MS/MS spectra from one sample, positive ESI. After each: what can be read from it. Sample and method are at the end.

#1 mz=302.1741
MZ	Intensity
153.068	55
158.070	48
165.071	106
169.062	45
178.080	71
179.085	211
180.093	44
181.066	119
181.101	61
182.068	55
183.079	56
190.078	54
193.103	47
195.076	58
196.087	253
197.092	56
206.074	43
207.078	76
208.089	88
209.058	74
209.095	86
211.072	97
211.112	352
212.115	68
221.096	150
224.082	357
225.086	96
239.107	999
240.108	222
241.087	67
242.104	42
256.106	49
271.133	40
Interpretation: Ion formula C18H24NO3+; adduct and structure open. RT = 298 s.
Fragment ions: 165.071: C13H9+; 181.101: C14H13+; 196.087: C14H12O+•; 209.095: C15H13O+ (loss of C3H11NO2); 211.112: C15H15O+ (loss of C3H9NO2); 221.096: C16H13O+ (loss of C2H11NO2); 224.082: C15H12O2+•; 239.107: C16H15O2+ (loss of C2H9NO); 271.133: C17H19O3+ (loss of CH5N)

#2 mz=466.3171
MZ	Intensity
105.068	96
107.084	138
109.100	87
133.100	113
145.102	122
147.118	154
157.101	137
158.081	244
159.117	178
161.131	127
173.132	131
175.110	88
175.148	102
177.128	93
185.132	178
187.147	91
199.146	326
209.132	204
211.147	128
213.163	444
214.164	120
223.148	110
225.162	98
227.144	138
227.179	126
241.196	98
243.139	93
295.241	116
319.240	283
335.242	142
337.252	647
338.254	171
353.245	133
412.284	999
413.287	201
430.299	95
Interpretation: [M+H]+ of C26H43NO6. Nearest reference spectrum glycocholic acid, CC(CCC(=O)NCC(=O)O)C1CCC2C3C(O)CC4CC(O)CCC4(C)C3CC(O)C12C; the fit is partial, so an isomer is as likely. The spectrum does not separate it from glycohyocholic acid (CC(CCC(=O)NCC(=O)O)C1CCC2C3C(O)C(O)C4CC(O)CCC4(C)C3CCC12C). RT = 356 s.
Fragment ions: 109.100: C8H13+; 133.100: C10H13+; 145.102: C11H13+; 157.101: C12H13+; 158.081: C7H12NO3+; 159.117: C12H15+; 175.148: C13H19+; 185.132: C14H17+; 187.147: C14H19+; 199.146: C15H19+; 209.132: C16H17+; 211.147: C16H19+; 213.163: C16H21+; 223.148: C17H19+; 225.162: C17H21+; 227.144: C16H19O+; 227.179: C17H23+; 319.240: C24H31+; 337.252: C24H33O+; 412.284: C26H38NO3+ (loss of 3 H2O)

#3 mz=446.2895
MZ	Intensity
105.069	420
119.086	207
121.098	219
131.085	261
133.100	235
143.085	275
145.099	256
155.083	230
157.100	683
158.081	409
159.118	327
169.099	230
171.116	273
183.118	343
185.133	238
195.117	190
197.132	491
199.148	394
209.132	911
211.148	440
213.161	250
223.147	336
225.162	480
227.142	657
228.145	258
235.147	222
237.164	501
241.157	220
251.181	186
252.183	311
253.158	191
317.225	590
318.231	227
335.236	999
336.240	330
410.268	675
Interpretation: Level 3: related to the [M+H-H2O]+ ion of glycocholic acid, CC(CCC(=O)NCC(=O)O)C1CCC2C3C(O)CC4CC(O)CCC4(C)C3CC(O)C12C, with -H2 (-2.0157 Da). That gives C26H40NO5+. The formula is firmer than the structure. RT = 378 s.
Fragment ions: 105.069: C8H9+; 119.086: C9H11+; 131.085: C10H11+; 133.100: C10H13+; 143.085: C11H11+; 157.100: C12H13+; 158.081: C7H12NO3+; 171.116: C13H15+; 183.118: C14H15+; 185.133: C14H17+; 195.117: C15H15+; 197.132: C15H17+; 199.148: C15H19+; 209.132: C16H17+; 211.148: C16H19+; 223.147: C17H19+; 225.162: C17H21+; 227.142: C16H19O+; 235.147: C18H19+; 237.164: C18H21+; 241.157: C17H21O+; 317.225: C24H29+; 335.236: C24H31O+; 410.268: C26H36NO3+ (loss of 2 H2O)

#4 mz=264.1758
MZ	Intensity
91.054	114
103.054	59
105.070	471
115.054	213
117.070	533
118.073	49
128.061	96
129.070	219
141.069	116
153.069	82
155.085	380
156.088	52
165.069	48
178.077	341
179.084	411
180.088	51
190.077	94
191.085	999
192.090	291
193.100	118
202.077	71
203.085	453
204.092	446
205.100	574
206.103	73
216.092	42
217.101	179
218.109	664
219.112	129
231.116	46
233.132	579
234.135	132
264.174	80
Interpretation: Ion formula C19H22N+; adduct and structure open. RT = 355 s.
Fragment ions: 91.054: C7H7+; 103.054: C8H7+; 105.070: C8H9+; 115.054: C9H7+; 117.070: C9H9+; 129.070: C10H9+; 141.069: C11H9+; 153.069: C12H9+; 155.085: C12H11+; 165.069: C13H9+ (loss of C6H13N); 178.077: C14H10+•; 179.084: C14H11+ (loss of C5H11N); 191.085: C15H11+ (loss of C4H11N); 193.100: C15H13+ (loss of C4H9N); 204.092: C16H12+•; 205.100: C16H13+ (loss of C3H9N); 218.109: C17H14+•; 233.132: C18H17+ (loss of CH5N); 264.174: C19H22N+ (precursor)

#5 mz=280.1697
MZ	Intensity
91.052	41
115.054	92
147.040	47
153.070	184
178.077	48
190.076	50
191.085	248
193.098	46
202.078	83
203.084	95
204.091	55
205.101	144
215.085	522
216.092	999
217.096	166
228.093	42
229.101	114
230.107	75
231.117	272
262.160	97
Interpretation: Ion formula C19H22NO+; adduct and structure open. RT = 292 s.
Fragment ions: 115.054: C9H7+; 153.070: C12H9+; 191.085: C15H11+ (loss of C4H11NO); 203.084: C16H11+ (loss of C3H11NO); 205.101: C16H13+ (loss of C3H9NO); 216.092: C17H12+•; 231.117: C18H15+ (loss of CH7NO); 262.160: C19H20N+ (loss of H2O)

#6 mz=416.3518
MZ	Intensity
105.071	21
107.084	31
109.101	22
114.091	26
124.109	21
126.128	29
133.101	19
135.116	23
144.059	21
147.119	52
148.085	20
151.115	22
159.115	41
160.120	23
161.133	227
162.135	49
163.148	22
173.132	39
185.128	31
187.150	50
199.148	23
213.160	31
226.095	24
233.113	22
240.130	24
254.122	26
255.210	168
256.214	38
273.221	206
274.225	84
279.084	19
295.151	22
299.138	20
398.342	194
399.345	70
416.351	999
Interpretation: Ion formula C27H46NO2+; adduct and structure open. Possibly formed in the source. RT = 318 s.
Fragment ions: 105.071: C8H9+; 109.101: C8H13+; 114.091: C6H12NO+; 126.128: C8H16N+; 133.101: C10H13+; 135.116: C10H15+; 159.115: C12H15+; 161.133: C12H17+; 163.148: C12H19+; 173.132: C13H17+; 199.148: C15H19+; 255.210: C19H27+; 273.221: C19H29O+; 398.342: C27H44NO+ (loss of H2O); 416.351: C27H46NO2+ (precursor)

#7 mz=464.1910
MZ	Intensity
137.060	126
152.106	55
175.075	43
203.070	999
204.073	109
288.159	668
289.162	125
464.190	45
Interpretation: Ion C23H30NO9+, likely [M+H]+ of C23H29NO9; structure open. RT = 299 s.
Fragment ions: 137.060: C8H9O2+; 152.106: C9H14NO+; 175.075: C11H11O2+; 203.070: C12H11O3+; 288.159: C17H22NO3+; 464.190: C23H30NO9+ (precursor)
Possible structures for C23H29NO9 [M+H]+ (probability): COc1cc(C=CC=CC(=O)N2CCCCC2)ccc1OC1OC(C(=O)O)C(O)C(O)C1O (in silico): 0.21; COc1ccc(C=CC=CC(=O)N2CCCCC2)cc1OC1OC(C(=O)O)C(O)C(O)C1O (in silico): 0.03; none of these: 0.76

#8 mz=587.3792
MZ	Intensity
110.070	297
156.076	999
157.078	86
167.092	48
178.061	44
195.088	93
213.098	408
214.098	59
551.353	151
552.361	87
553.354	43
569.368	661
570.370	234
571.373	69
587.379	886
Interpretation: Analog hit: His-CDCA | CC(CCC(=O)NC(Cc1c[nH]cn1)C(=O)O)C1CCC2C3C(O)CC4CC(O)CCC4(C)C3CCC12C | [M+H]+ | delta +57.0215 | +C2H3NO. Likely C32H50N4O6, observed as [M+H]+. The formula is firmer than the structure. RT = 373 s.
Fragment ions: 110.070: C5H8N3+; 156.076: C6H10N3O2+; 213.098: C8H13N4O3+; 569.368: C32H49N4O5+ (loss of H2O); 587.379: C32H51N4O6+ (precursor)

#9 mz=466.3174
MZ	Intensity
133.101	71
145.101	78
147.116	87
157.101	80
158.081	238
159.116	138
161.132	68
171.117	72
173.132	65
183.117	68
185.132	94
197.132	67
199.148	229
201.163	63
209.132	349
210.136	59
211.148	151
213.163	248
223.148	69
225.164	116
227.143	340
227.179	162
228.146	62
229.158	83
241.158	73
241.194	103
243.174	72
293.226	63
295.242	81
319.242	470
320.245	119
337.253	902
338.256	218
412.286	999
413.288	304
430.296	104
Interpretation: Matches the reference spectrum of glycocholic acid. Formula C26H43NO6, ion [M+H]+, structure CC(CCC(=O)NCC(=O)O)C1CCC2C3C(O)CC4CC(O)CCC4(C)C3CC(O)C12C. No standard was run, so an isomer is possible. RT = 382 s.
Fragment ions: 133.101: C10H13+; 145.101: C11H13+; 147.116: C11H15+; 157.101: C12H13+; 158.081: C7H12NO3+ (piece *C(C)CCC(=O)NCC(=O)O); 159.116: C12H15+; 161.132: C12H17+; 171.117: C13H15+; 173.132: C13H17+; 183.117: C14H15+; 185.132: C14H17+; 197.132: C15H17+; 199.148: C15H19+; 201.163: C15H21+; 209.132: C16H17+; 211.148: C16H19+; 213.163: C16H21+; 223.148: C17H19+; 225.164: C17H21+; 227.143: C16H19O+; 227.179: C17H23+; 229.158: C16H21O+; 241.158: C17H21O+; 241.194: C18H25+; 243.174: C17H23O+; 319.242: C24H31+; 337.253: C24H33O+; 412.286: C26H38NO3+ (loss of 3 H2O)

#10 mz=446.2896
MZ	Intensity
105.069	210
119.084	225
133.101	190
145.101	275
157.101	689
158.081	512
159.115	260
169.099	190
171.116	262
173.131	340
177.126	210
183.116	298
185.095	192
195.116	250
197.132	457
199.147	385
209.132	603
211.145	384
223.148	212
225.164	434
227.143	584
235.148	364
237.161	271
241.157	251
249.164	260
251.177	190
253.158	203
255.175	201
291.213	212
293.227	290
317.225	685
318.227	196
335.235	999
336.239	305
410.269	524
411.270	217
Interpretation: Level 3: related to the [M+H-H2O]+ ion of glycocholic acid, CC(CCC(=O)NCC(=O)O)C1CCC2C3C(O)CC4CC(O)CCC4(C)C3CC(O)C12C, with -H2 (-2.0157 Da). That gives C26H40NO5+. The link is tentative. RT = 377 s.
Fragment ions: 105.069: C8H9+; 119.084: C9H11+; 133.101: C10H13+; 145.101: C11H13+; 157.101: C12H13+; 158.081: C7H12NO3+; 171.116: C13H15+; 173.131: C13H17+; 183.116: C14H15+; 195.116: C15H15+; 197.132: C15H17+; 199.147: C15H19+; 209.132: C16H17+; 223.148: C17H19+; 225.164: C17H21+; 227.143: C16H19O+; 235.148: C18H19+; 241.157: C17H21O+; 293.227: C22H29+; 317.225: C24H29+; 335.235: C24H31O+; 410.269: C26H36NO3+ (loss of 2 H2O)

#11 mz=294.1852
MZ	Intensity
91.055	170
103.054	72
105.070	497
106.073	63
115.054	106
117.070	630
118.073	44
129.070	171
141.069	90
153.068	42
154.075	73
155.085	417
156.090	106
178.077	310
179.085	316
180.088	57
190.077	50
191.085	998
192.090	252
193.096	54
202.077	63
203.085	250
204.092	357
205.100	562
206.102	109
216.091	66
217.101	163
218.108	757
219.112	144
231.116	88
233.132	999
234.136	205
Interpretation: Ion formula C20H24NO+; adduct and structure open. Class: Dibenzocycloheptenes. RT = 376 s.
Fragment ions: 91.055: C7H7+; 103.054: C8H7+; 105.070: C8H9+; 115.054: C9H7+; 117.070: C9H9+; 129.070: C10H9+; 141.069: C11H9+; 153.068: C12H9+; 155.085: C12H11+; 178.077: C14H10+•; 179.085: C14H11+; 191.085: C15H11+; 204.092: C16H12+•; 205.100: C16H13+ (loss of C4H11NO); 217.101: C17H13+ (loss of C3H11NO); 218.108: C17H14+•; 231.116: C18H15+ (loss of C2H9NO); 233.132: C18H17+ (loss of C2H7NO)

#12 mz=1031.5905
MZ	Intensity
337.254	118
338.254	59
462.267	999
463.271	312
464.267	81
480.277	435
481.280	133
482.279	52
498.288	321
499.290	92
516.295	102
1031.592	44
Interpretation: Ion formula C52H91N2O14S2+; adduct and structure open. Class: Steroids and steroid derivatives. RT = 359 s.
Fragment ions: 338.254: C16H36NO6+; 1031.592: C52H91N2O14S2+ (precursor)

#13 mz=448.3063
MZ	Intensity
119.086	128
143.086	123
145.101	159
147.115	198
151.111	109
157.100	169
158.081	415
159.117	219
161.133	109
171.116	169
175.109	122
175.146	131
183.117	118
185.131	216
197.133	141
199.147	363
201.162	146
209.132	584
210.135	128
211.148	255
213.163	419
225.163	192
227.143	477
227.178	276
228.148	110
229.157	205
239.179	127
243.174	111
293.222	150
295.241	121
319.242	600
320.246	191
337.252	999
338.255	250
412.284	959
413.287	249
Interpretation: Ion formula C26H42NO5+; adduct and structure open. RT = 383 s.
Fragment ions: 119.086: C9H11+; 143.086: C11H11+; 145.101: C11H13+; 147.115: C11H15+; 151.111: C10H15O+; 157.100: C12H13+; 158.081: C7H12NO3+; 159.117: C12H15+; 161.133: C12H17+; 171.116: C13H15+; 183.117: C14H15+; 185.131: C14H17+; 197.133: C15H17+; 199.147: C15H19+; 201.162: C15H21+; 209.132: C16H17+; 211.148: C16H19+; 213.163: C16H21+; 225.163: C17H21+; 227.143: C16H19O+; 227.178: C17H23+; 229.157: C16H21O+; 239.179: C18H23+; 243.174: C17H23O+; 295.241: C22H31+; 319.242: C24H31+; 337.252: C24H33O+; 412.284: C26H38NO3+ (loss of 2 H2O)

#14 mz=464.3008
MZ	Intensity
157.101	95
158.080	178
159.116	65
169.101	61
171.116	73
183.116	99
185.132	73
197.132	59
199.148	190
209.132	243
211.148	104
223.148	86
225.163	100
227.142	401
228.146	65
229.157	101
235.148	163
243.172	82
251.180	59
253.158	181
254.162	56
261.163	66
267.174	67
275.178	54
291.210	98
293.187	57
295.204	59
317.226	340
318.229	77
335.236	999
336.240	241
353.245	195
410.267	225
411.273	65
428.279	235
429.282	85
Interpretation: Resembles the [M+H]+ spectrum of glycocholic acid (CC(CCC(=O)NCC(=O)O)C1CCC2C3C(O)CC4CC(O)CCC4(C)C3CC(O)C12C, m/z 466.3163); the precursor differs by -H2. That gives C26H41NO6 ([M+H]+). Treat the relationship as a lead only. RT = 376 s.
Fragment ions: 157.101: C12H13+; 158.080: C7H12NO3+; 159.116: C12H15+; 169.101: C13H13+; 171.116: C13H15+; 183.116: C14H15+; 185.132: C14H17+; 197.132: C15H17+; 199.148: C15H19+; 209.132: C16H17+; 211.148: C16H19+; 223.148: C17H19+; 225.163: C17H21+; 227.142: C16H19O+; 229.157: C16H21O+; 235.148: C18H19+; 243.172: C17H23O+; 253.158: C18H21O+; 317.226: C24H29+; 335.236: C24H31O+; 353.245: C24H33O2+; 410.267: C26H36NO3+ (loss of 3 H2O); 428.279: C26H38NO4+ (loss of 2 H2O)

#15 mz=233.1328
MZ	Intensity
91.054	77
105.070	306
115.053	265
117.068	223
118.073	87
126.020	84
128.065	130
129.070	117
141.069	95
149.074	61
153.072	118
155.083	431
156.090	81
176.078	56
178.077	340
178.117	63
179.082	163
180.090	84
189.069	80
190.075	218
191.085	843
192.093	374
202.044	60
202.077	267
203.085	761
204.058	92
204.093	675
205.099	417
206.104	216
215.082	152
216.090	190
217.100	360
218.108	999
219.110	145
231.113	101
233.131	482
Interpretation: Ion formula C18H17+; adduct and structure open. RT = 357 s.
Fragment ions: 91.054: C7H7+; 105.070: C8H9+; 115.053: C9H7+; 129.070: C10H9+; 141.069: C11H9+ (loss of C7H8); 178.077: C14H10+•; 189.069: C15H9+ (loss of C3H8); 191.085: C15H11+ (loss of C3H6); 192.093: C15H12+•; 203.085: C16H11+ (loss of C2H6); 204.093: C16H12+•; 205.099: C16H13+ (loss of C2H4); 217.100: C17H13+ (loss of CH4); 218.108: C17H14+•; 233.131: C18H17+ (precursor)

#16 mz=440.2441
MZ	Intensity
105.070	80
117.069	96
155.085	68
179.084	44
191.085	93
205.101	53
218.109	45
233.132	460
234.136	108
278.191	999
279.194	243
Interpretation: Ion formula C26H34NO5+; adduct and structure open. RT = 328 s.
Fragment ions: 105.070: C8H9+; 117.069: C9H9+; 155.085: C12H11+; 179.084: C14H11+; 191.085: C15H11+; 205.101: C16H13+; 233.132: C18H17+; 278.191: C20H24N+

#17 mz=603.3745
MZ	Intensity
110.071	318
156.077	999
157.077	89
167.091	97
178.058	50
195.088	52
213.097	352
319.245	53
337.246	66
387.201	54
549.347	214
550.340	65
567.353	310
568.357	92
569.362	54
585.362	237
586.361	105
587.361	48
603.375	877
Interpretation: Ion C32H51N4O7+, likely [M+H]+ of C32H50N4O7; structure open. Class: Steroids and steroid derivatives. RT = 339 s.
Fragment ions: 110.071: C5H8N3+; 156.077: C6H10N3O2+; 195.088: C8H11N4O2+; 387.201: C20H27N4O4+; 567.353: C32H47N4O5+ (loss of 2 H2O); 585.362: C32H49N4O6+ (loss of H2O); 603.375: C32H51N4O7+ (precursor)
Possible structures for C32H50N4O7 [M+H]+ (probability): CC(CCC(=O)NCC(=O)NC(Cc1cnc[nH]1)C(=O)O)C1CCC2C3C(O)CC4CC(O)CCC4(C)C3CC(O)C12C (in silico): 0.13; CC(CCC(=O)NCC(=O)NC(Cc1cnc[nH]1)C(=O)O)C1CCC2C3C(O)C(O)C4CC(O)CCC4(C)C3CCC12C (in silico): 0.08; none of these: 0.79

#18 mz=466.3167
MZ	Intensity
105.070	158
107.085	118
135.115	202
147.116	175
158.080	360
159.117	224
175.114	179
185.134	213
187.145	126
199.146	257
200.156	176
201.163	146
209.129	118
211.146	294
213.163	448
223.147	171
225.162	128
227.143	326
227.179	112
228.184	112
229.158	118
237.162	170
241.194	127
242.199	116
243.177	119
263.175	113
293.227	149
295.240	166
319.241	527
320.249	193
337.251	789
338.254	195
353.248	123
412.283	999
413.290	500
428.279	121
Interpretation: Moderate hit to glycocholic acid, CC12CCC(O)CC1CC(O)C1C2CC(O)C2(C)C(C(C)CCC(=O)NCC(=O)O)CCC12; C26H43NO6 as [M+H]+. The formula is firmer than the structure. RT = 357 s.
Fragment ions: 105.070: C8H9+; 107.085: C8H11+; 147.116: C11H15+; 158.080: C7H12NO3+; 159.117: C12H15+; 201.163: C15H21+; 211.146: C16H19+; 213.163: C16H21+; 223.147: C17H19+; 225.162: C17H21+; 227.143: C16H19O+; 227.179: C17H23+; 229.158: C16H21O+; 237.162: C18H21+; 241.194: C18H25+; 319.241: C24H31+; 320.249: C24H32+•; 337.251: C24H33O+; 412.283: C26H38NO3+ (loss of 3 H2O); 413.290: C23H41O6+ (loss of C3H3N)

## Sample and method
The study covers: Homo sapiens, Rattus norvegicus
MS platform: maXis
Preparation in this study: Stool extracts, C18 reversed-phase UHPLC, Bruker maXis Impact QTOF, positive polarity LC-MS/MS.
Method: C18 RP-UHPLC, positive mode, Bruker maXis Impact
Material: stool
Study: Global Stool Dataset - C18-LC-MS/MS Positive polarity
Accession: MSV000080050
